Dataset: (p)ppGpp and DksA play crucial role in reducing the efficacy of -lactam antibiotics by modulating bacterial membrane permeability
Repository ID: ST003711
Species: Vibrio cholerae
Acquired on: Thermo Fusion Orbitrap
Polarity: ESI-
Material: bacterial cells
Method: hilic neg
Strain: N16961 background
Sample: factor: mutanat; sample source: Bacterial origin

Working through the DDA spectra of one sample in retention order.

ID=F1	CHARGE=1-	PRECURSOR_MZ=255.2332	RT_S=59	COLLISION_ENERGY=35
51.902:0.02
59.014:0.28 C2H3O2-
60.017:0.02
107.116:0.02
183.012:0.02
184.002:0.03
191.108:0.02
191.853:0.02
225.895:0.02
255.233:1.00 C16H31O2- precursor
//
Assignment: Composition C16H31O2-; not identified further. May be an in-source fragment. Confidence 0.99.

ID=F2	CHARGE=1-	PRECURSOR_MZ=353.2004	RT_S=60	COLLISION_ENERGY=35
57.975:0.17
59.013:0.11 C2H3O2-
79.957:0.11
96.960:0.58 HO4S-
108.902:0.05
130.975:0.05
131.908:0.05
183.012:0.40
255.233:0.06 C16H31O2- (loss of H2O4S)
308.305:0.08
353.200:1.00 C16H33O6S- precursor
//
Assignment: Likely formula C14H30O4S ([M+CH3COO]-, ion C16H33O6S-). Another ion of the same compound would help confirm this. Confidence 0.93.

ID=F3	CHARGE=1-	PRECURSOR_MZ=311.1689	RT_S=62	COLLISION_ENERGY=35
170.004:0.02
183.012:0.52 C8H7O3S-
184.020:0.06 C8H8O3S-•
197.028:0.03 C9H9O3S-
311.168:1.00 C17H27O3S- precursor
//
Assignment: Likely formula C17H28O3S ([M-H]-, ion C17H27O3S-). Likely class: Benzene and substituted derivatives. Confidence 0.99.
Chance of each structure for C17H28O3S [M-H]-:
- 4-undecan-3-ylbenzenesulfonic acid, CCCCCCCCC(CC)c1ccc(S(=O)(=O)O)cc1: 0.13
- 4-undecan-6-ylbenzenesulfonic acid, CCCCCC(CCCCC)c1ccc(S(=O)(=O)O)cc1: 0.11
- C11-LAS, CCCCCCC(CCCC)c1ccc(S(=O)(=O)O)cc1: 0.07
- 4-undecan-2-ylbenzenesulfonic acid, CCCCCCCCCC(C)c1ccc(S(=O)(=O)O)cc1: 0.07
- none of these: 0.62

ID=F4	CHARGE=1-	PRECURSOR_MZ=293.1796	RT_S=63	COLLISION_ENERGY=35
57.975:0.06
79.957:0.34
80.965:0.06 HO3S-
96.960:0.22 HO4S-
110.898:0.05
220.146:0.09
221.154:0.24 C14H21O2- (loss of H8O2S)
236.105:0.09
293.179:1.00 C14H29O4S- precursor
//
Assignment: Likely formula C14H30O4S ([M-H]-, ion C14H29O4S-). Confidence 0.99.
Chance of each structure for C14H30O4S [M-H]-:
- Myristyl sulfate, CCCCCCCCCCCCCCOS(=O)(=O)O: 0.30
- sodium-tetradecyl-sulfate, CCCCC(CC)CCC(CC(C)C)OS(=O)(=O)O: 0.03
- none of these: 0.67

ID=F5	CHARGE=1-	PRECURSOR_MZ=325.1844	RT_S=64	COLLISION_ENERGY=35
59.014:0.12 C2H3O2-
183.012:0.38 C8H7O3S-
184.019:0.06
227.201:0.84 C14H27O2- (loss of C4H2OS)
228.205:0.03
325.184:1.00 C18H29O3S- precursor
//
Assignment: Likely formula C18H30O3S ([M-H]-, ion C18H29O3S-). Likely class: Benzene and substituted derivatives. Confidence 0.97.
Chance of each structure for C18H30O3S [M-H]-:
- 4-dodecan-3-ylbenzenesulfonic acid, CCCCCCCCCC(CC)c1ccc(S(=O)(=O)O)cc1: 0.11
- 4-dodecan-2-ylbenzenesulfonic acid, CCCCCCCCCCC(C)c1ccc(S(=O)(=O)O)cc1: 0.05
- 4-dodecan-6-ylbenzenesulfonic acid, CCCCCCC(CCCCC)c1ccc(S(=O)(=O)O)cc1: 0.04
- Dodecylbenzenesulfonic acid, CCCCCCCCCCCCc1ccc(S(=O)(=O)O)cc1: 0.04
- none of these: 0.76

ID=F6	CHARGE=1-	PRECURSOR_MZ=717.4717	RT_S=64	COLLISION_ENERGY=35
78.959:0.04
152.995:0.07 C3H6O5P-
180.168:0.03
253.217:1.00 C16H29O2-
270.208:0.04
276.734:0.03
324.808:0.04
389.208:0.04
429.961:0.03
529.230:0.03
633.617:0.03
717.470:0.26 C38H70O10P- precursor
//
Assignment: Fragments are those of a phosphatidylglycerol (or its isomer BMP). Mass fits PG 16:1_16:1, C38H71O10P, as [M-H]-. Chain lengths come from the fragments; sn-positions and double-bond positions are open.

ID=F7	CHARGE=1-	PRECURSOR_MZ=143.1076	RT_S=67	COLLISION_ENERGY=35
59.014:1.00 C2H3O2- (loss of C6H12)
143.107:0.27 C8H15O2- precursor
//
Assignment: Likely formula C8H16O2 ([M-H]-, ion C8H15O2-). Confidence 0.95.
Chance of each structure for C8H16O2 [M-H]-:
- Hexyl acetate, CCCCCCOC(C)=O: 0.25
- none of these: 0.75

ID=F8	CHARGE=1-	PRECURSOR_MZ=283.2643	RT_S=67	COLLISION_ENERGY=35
59.013:0.03 C2H3O2-
83.050:0.01 C5H7O-
108.901:0.01
113.049:0.01
170.906:0.01
199.170:0.02 C12H23O2- (loss of C6H12)
251.740:0.01
283.264:1.00 C18H35O2- precursor
//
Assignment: Composition C18H35O2-; not identified further. Confidence 0.95.

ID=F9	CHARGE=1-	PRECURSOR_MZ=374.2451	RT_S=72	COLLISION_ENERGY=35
59.013:0.01 C2H3O2-
61.988:0.01
101.060:0.01 C5H9O2-
232.109:0.05 C12H14N3O2-
289.179:0.01 C18H25O3- (loss of C3H7N3)
290.187:0.01 C16H24N3O2- (loss of C5H8O)
316.166:0.01 C17H22N3O3- (loss of C4H10)
318.181:0.01 C17H24N3O3- (loss of C4H8)
358.213:0.01 C20H28N3O3- (loss of CH4)
374.244:1.00 C21H32N3O3- precursor
//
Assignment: Composition C21H32N3O3-; not identified further. Likely class: Benzene and substituted derivatives. Confidence 0.90.

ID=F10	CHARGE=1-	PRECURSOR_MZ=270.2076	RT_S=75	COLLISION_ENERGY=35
59.013:0.39 C2H3O2-
61.988:0.42
78.033:0.14
88.040:1.00 C3H6NO2-
119.947:0.20
147.947:0.16
153.171:0.21
164.969:0.17
220.775:0.17
253.099:0.18
//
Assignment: Composition C15H28NO3-; not identified further. Confidence 0.94.

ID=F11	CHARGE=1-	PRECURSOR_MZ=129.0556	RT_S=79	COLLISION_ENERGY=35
57.034:0.43 C3H5O- (loss of C3H4O2)
57.921:0.45
80.894:0.45
85.029:1.00 C4H5O2- (loss of C2H4O)
//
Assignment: Composition C6H9O3-; not identified further. Confidence 1.00.

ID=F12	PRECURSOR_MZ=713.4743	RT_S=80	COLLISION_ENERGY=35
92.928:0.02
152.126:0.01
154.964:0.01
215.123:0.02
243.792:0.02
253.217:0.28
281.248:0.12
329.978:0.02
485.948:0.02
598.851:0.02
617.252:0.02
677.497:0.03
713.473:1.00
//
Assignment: Unknown.

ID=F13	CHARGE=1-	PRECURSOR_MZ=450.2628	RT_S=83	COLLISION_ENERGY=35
54.962:0.07
79.905:0.07
84.903:0.07
92.928:0.12
94.924:0.16
108.901:0.11
196.037:0.12 C5H11NO5P-
253.217:1.00 C16H29O2-
305.780:0.08
311.728:0.08
366.706:0.07
450.262:0.17 C21H41NO7P- precursor
//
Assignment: Level 3: LPE 16:1 | C21H42NO7P | [M-H]-. The chain is known only by its carbons and double bonds.

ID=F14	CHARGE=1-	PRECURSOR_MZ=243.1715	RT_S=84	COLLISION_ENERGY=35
59.014:1.00 C2H3O2-
92.928:0.03
94.925:0.05
130.087:0.20 C6H12NO2-
144.855:0.03
199.181:0.15 C11H23N2O- (loss of CO2)
243.171:0.27 C12H23N2O3- precursor
//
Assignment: Likely formula C12H24N2O3 ([M-H]-, ion C12H23N2O3-). Confidence 0.70.

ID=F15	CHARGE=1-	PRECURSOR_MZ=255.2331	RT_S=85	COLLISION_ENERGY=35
59.014:0.35 C2H3O2-
101.881:0.02
105.974:0.02
128.931:0.02
140.146:0.02
219.845:0.06
255.233:1.00 C16H31O2- precursor
//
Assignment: Composition C16H31O2-; not identified further. Confidence 0.93.
Chance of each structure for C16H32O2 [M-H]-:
- tetradecan-2-yl acetate, CCCCCCCCCCCCC(C)OC(C)=O: 0.10
- Tetradecyl acetate, CCCCCCCCCCCCCCOC(C)=O: 0.06
- tetradecan-6-yl acetate, CCCCCCCCC(CCCCC)OC(C)=O: 0.05
- tetradecan-7-yl acetate, CCCCCCCC(CCCCCC)OC(C)=O: 0.05
- none of these: 0.74

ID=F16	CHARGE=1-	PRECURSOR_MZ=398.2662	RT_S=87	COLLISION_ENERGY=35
57.975:0.04
59.013:0.71 C2H3O2-
83.964:0.04
100.107:0.04
112.076:0.04 C6H10NO-
118.930:0.05
129.103:0.05 C6H13N2O-
130.087:0.08 C6H12NO2-
154.920:0.04
224.176:0.05 C12H22N3O-
225.161:0.05 C12H21N2O2-
320.234:0.09 C18H30N3O2- (loss of C2H6O3)
338.244:1.00 C18H32N3O3- (loss of C2H4O2)
339.247:0.07
//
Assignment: Best ion formula, uncertain: C20H36N3O5-. Confidence 0.89.

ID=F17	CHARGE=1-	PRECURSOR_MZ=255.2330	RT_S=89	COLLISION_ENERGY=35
59.014:0.39 C2H3O2-
180.111:0.02
219.845:0.33
255.233:1.00 C16H31O2- precursor
//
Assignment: Composition C16H31O2-; not identified further. Confidence 0.98.
Chance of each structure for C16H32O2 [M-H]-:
- tetradecan-2-yl acetate, CCCCCCCCCCCCC(C)OC(C)=O: 0.05
- Tetradecyl acetate, CCCCCCCCCCCCCCOC(C)=O: 0.05
- tetradecan-6-yl acetate, CCCCCCCCC(CCCCC)OC(C)=O: 0.04
- tetradecan-7-yl acetate, CCCCCCCC(CCCCCC)OC(C)=O: 0.04
- none of these: 0.82

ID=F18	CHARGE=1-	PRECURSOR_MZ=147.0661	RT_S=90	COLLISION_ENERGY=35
50.039:0.04
54.969:0.04
59.014:0.60 C2H3O2- (loss of C4H8O2)
61.988:0.10
71.050:1.00 C4H7O- (loss of C2H4O3)
106.867:0.04
108.054:0.05
120.996:0.04
147.066:0.32 C6H11O4- precursor
//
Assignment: Composition C6H11O4-; not identified further. Confidence 0.99.

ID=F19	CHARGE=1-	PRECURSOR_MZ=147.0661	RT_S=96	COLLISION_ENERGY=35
59.014:0.68 C2H3O2- (loss of C4H8O2)
63.084:0.09
65.905:0.09
71.050:1.00 C4H7O- (loss of C2H4O3)
87.889:0.09
147.066:0.40 C6H11O4- precursor
//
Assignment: Composition C6H11O4-; not identified further. Confidence 1.00.

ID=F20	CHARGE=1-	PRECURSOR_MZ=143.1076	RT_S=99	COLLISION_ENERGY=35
59.014:0.45 C2H3O2- (loss of C6H12)
70.946:0.05
103.989:0.05
143.107:1.00 C8H15O2- precursor
//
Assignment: Likely formula C8H16O2 ([M-H]-, ion C8H15O2-). Confidence 0.91.
Chance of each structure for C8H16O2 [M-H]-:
- Hexyl acetate, CCCCCCOC(C)=O: 0.25
- none of these: 0.75
